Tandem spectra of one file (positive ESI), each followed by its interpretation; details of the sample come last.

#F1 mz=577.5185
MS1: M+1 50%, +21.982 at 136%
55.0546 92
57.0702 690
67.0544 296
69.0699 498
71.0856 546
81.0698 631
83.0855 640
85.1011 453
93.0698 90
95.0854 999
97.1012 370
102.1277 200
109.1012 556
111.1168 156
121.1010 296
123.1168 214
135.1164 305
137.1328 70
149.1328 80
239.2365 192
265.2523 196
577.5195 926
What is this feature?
Ion formula C37H69O4+; adduct and structure open. Likely class: Glycerolipids. Eluted at 25.7 min. CE 27.5.
Annotated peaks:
  55.0546 = C4H7+
  57.0702 = C4H9+
  67.0544 = C5H7+
  69.0699 = C5H9+
  71.0856 = C5H11+
  81.0698 = C6H9+
  83.0855 = C6H11+
  85.1011 = C6H13+
  93.0698 = C7H9+
  95.0854 = C7H11+
  97.1012 = C7H13+
  109.1012 = C8H13+
  111.1168 = C8H15+
  121.1010 = C9H13+
  123.1168 = C9H15+
  135.1164 = C10H15+
  137.1328 = C10H17+
  149.1328 = C11H17+
  239.2365 = C16H31O+
  265.2523 = C18H33O+
  577.5195 = C37H69O4+ precursor

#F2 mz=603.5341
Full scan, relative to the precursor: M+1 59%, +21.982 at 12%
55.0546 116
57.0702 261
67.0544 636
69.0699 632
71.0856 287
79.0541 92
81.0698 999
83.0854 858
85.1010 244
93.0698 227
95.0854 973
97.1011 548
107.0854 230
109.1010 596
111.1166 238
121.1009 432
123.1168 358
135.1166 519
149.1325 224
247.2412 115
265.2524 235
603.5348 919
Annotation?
Ion formula C39H71O4+; adduct and structure open. Likely class: Glycerolipids. Eluted at 25.7 min. CE 27.5.
Annotated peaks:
  55.0546 = C4H7+
  57.0702 = C4H9+
  67.0544 = C5H7+
  69.0699 = C5H9+
  71.0856 = C5H11+
  79.0541 = C6H7+
  81.0698 = C6H9+
  83.0854 = C6H11+
  85.1010 = C6H13+
  93.0698 = C7H9+
  95.0854 = C7H11+
  97.1011 = C7H13+
  107.0854 = C8H11+
  109.1010 = C8H13+
  111.1166 = C8H15+
  121.1009 = C9H13+
  123.1168 = C9H15+
  135.1166 = C10H15+
  149.1325 = C11H17+
  247.2412 = C18H31+
  265.2524 = C18H33O+
  603.5348 = C39H71O4+ precursor

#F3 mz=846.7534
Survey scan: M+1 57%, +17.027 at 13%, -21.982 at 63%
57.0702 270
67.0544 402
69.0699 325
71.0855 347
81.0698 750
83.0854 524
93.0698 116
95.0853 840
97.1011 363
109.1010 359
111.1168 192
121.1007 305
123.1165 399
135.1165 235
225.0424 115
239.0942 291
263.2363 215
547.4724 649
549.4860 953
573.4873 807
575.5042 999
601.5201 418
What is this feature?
Ion formula C53H100NO6+; adduct and structure open. Eluted at 25.8 min. CE 27.5.
Annotated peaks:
  57.0702 = C4H9+
  67.0544 = C5H7+
  69.0699 = C5H9+
  71.0855 = C5H11+
  81.0698 = C6H9+
  83.0854 = C6H11+
  93.0698 = C7H9+
  95.0853 = C7H11+
  97.1011 = C7H13+
  109.1010 = C8H13+
  111.1168 = C8H15+
  121.1007 = C9H13+
  123.1165 = C9H15+
  135.1165 = C10H15+
  263.2363 = C18H31O+
  547.4724 = C35H63O4+
  549.4860 = C35H65O4+
  573.4873 = C37H65O4+
  575.5042 = C37H67O4+
  601.5201 = C39H69O4+

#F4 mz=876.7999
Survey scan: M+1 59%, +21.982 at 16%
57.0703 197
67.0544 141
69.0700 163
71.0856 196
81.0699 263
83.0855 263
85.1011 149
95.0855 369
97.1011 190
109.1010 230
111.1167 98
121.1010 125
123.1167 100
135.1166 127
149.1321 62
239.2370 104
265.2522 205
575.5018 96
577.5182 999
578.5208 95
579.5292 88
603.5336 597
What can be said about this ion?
Lipid: TG 52:2 (C55H102O6, [M+NH4]+). Eluted at 25.8 min. CE 27.5.
Annotated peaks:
  57.0703 = C4H9+
  67.0544 = C5H7+
  69.0700 = C5H9+
  71.0856 = C5H11+
  81.0699 = C6H9+
  83.0855 = C6H11+
  85.1011 = C6H13+
  95.0855 = C7H11+
  97.1011 = C7H13+
  109.1010 = C8H13+
  111.1167 = C8H15+
  121.1010 = C9H13+
  123.1167 = C9H15+
  135.1166 = C10H15+
  149.1321 = C11H17+
  239.2370 = C16H31O+
  265.2522 = C18H33O+
  575.5018 = C37H67O4+
  577.5182 = C37H69O4+
  603.5336 = C39H71O4+

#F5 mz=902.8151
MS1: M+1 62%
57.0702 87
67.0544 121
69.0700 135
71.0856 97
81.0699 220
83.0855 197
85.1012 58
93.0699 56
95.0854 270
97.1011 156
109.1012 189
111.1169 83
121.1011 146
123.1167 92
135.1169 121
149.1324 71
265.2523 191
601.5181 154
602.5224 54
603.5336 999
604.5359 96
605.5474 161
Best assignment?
triacylglycerol; TG 54:3; C57H104O6; [M+NH4]+. Only the total of carbons and double bonds is known. Eluted at 25.8 min. CE 27.5.
Annotated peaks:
  57.0702 = C4H9+
  67.0544 = C5H7+
  69.0700 = C5H9+
  71.0856 = C5H11+
  81.0699 = C6H9+
  83.0855 = C6H11+
  85.1012 = C6H13+
  93.0699 = C7H9+
  95.0854 = C7H11+
  97.1011 = C7H13+
  109.1012 = C8H13+
  111.1169 = C8H15+
  121.1011 = C9H13+
  123.1167 = C9H15+
  135.1169 = C10H15+
  149.1324 = C11H17+
  265.2523 = C18H33O+
  601.5181 = C39H69O4+
  603.5336 = C39H71O4+
  605.5474 = C39H73O4+

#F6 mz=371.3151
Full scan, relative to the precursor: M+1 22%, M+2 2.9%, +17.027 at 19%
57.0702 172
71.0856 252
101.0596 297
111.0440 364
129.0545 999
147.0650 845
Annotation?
C22H42O4, seen as [M+H]+. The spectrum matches Di(2-ethylhexyl) adipate, CCC(CCCC)COC(=O)CCCCC(=O)OCC(CC)CCCC (MSI level 2). Eluted at 25.8 min. CE 27.5.
Annotated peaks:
  57.0702 = C4H9+ (piece *CCCC)
  71.0856 = C5H11+
  101.0596 = C5H9O2+
  111.0440 = C6H7O2+
  129.0545 = C6H9O3+
  147.0650 = C6H11O4+

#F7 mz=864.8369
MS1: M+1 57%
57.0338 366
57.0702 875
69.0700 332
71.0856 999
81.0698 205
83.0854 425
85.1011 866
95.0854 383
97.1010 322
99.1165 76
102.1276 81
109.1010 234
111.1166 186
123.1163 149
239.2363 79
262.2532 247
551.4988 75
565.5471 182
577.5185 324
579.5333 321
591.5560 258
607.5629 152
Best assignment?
Ion formula C55H110NO5+; adduct and structure open. Likely class: Glycerolipids. Eluted at 25.8 min. CE 27.5.
Annotated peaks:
  57.0338 = C3H5O+
  57.0702 = C4H9+
  69.0700 = C5H9+
  71.0856 = C5H11+
  81.0698 = C6H9+
  83.0854 = C6H11+
  85.1011 = C6H13+
  95.0854 = C7H11+
  97.1010 = C7H13+
  99.1165 = C7H15+
  109.1010 = C8H13+
  111.1166 = C8H15+
  123.1163 = C9H15+
  239.2363 = C16H31O+
  262.2532 = C18H32N+
  579.5333 = C37H71O4+
  607.5629 = C39H75O4+

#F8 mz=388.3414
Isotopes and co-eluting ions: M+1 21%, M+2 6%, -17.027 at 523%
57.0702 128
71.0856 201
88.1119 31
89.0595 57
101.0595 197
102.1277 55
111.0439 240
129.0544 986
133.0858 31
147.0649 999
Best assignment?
Ion formula C22H46NO4+; adduct and structure open. Likely class: Fatty Acyls. Eluted at 25.8 min. CE 27.5.
Annotated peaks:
  57.0702 = C4H9+
  71.0856 = C5H11+
  101.0595 = C5H9O2+
  111.0439 = C6H7O2+
  129.0544 = C6H9O3+
  147.0649 = C6H11O4+

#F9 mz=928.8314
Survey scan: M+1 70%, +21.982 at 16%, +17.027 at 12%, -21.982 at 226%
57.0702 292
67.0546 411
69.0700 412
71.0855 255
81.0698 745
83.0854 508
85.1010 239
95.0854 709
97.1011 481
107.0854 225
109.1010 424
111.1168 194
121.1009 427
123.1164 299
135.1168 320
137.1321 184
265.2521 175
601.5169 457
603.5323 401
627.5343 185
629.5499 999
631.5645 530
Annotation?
[M+NH4]+ of TG 56:4, C59H106O6 (rule-based lipid annotation). Eluted at 25.9 min. CE 27.5.
Annotated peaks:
  57.0702 = C4H9+
  67.0546 = C5H7+
  69.0700 = C5H9+
  71.0855 = C5H11+
  81.0698 = C6H9+
  83.0854 = C6H11+
  85.1010 = C6H13+
  95.0854 = C7H11+
  97.1011 = C7H13+
  107.0854 = C8H11+
  109.1010 = C8H13+
  111.1168 = C8H15+
  121.1009 = C9H13+
  123.1164 = C9H15+
  135.1168 = C10H15+
  137.1321 = C10H17+
  265.2521 = C18H33O+
  601.5169 = C39H69O4+
  603.5323 = C39H71O4+
  627.5343 = C41H71O4+
  629.5499 = C41H73O4+
  631.5645 = C41H75O4+

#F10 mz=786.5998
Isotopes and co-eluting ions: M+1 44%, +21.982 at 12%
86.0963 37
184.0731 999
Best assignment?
Ion formula C44H85NO8P+; adduct and structure open. Likely class: Glycerophospholipids. Eluted at 25.9 min. CE 27.5.

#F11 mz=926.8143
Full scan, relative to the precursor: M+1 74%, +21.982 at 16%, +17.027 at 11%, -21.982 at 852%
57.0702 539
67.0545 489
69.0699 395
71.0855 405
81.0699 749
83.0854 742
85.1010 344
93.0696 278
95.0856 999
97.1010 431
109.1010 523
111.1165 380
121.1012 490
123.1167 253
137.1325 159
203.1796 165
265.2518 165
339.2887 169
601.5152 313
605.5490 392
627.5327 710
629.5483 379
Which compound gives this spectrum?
triacylglycerol; TG 56:5; C59H104O6; [M+NH4]+. Only the total of carbons and double bonds is known. Eluted at 25.9 min. CE 27.5.
Annotated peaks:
  57.0702 = C4H9+
  67.0545 = C5H7+
  69.0699 = C5H9+
  71.0855 = C5H11+
  81.0699 = C6H9+
  83.0854 = C6H11+
  85.1010 = C6H13+
  93.0696 = C7H9+
  95.0856 = C7H11+
  97.1010 = C7H13+
  109.1010 = C8H13+
  111.1165 = C8H15+
  121.1012 = C9H13+
  123.1167 = C9H15+
  137.1325 = C10H17+
  203.1796 = C15H23+
  265.2518 = C18H33O+
  339.2887 = C21H39O3+
  605.5490 = C39H73O4+
  627.5327 = C41H71O4+
  629.5483 = C41H73O4+

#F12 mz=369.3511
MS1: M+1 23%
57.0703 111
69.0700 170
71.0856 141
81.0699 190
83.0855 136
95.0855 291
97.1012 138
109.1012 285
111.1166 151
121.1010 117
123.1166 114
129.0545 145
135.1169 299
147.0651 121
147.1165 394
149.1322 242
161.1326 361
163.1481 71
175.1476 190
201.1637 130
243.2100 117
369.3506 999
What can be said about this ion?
Ion formula C27H45+; adduct and structure open. Likely class: Steroids and steroid derivatives. Eluted at 25.9 min. CE 27.5.
Annotated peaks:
  57.0703 = C4H9+
  69.0700 = C5H9+
  71.0856 = C5H11+
  81.0699 = C6H9+
  83.0855 = C6H11+
  95.0855 = C7H11+
  97.1012 = C7H13+
  109.1012 = C8H13+
  111.1166 = C8H15+
  121.1010 = C9H13+
  123.1166 = C9H15+
  135.1169 = C10H15+
  147.1165 = C11H15+
  149.1322 = C11H17+
  161.1326 = C12H17+
  163.1481 = C12H19+
  175.1476 = C13H19+
  201.1637 = C15H21+
  243.2100 = C18H27+
  369.3506 = C27H45+ precursor

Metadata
MS platform: Thermo Q Exactive Orbitrap
Study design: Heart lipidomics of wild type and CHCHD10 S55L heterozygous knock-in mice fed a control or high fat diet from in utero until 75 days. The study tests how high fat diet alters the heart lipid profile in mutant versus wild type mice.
Run type: pooled QC
Method: positive mode
Run details: sample source: Heart; material: Heart; chromatography: Reversed phase; Imtakt Cadenza CD-C18 (150 x 2.1mm, 3um)
Study: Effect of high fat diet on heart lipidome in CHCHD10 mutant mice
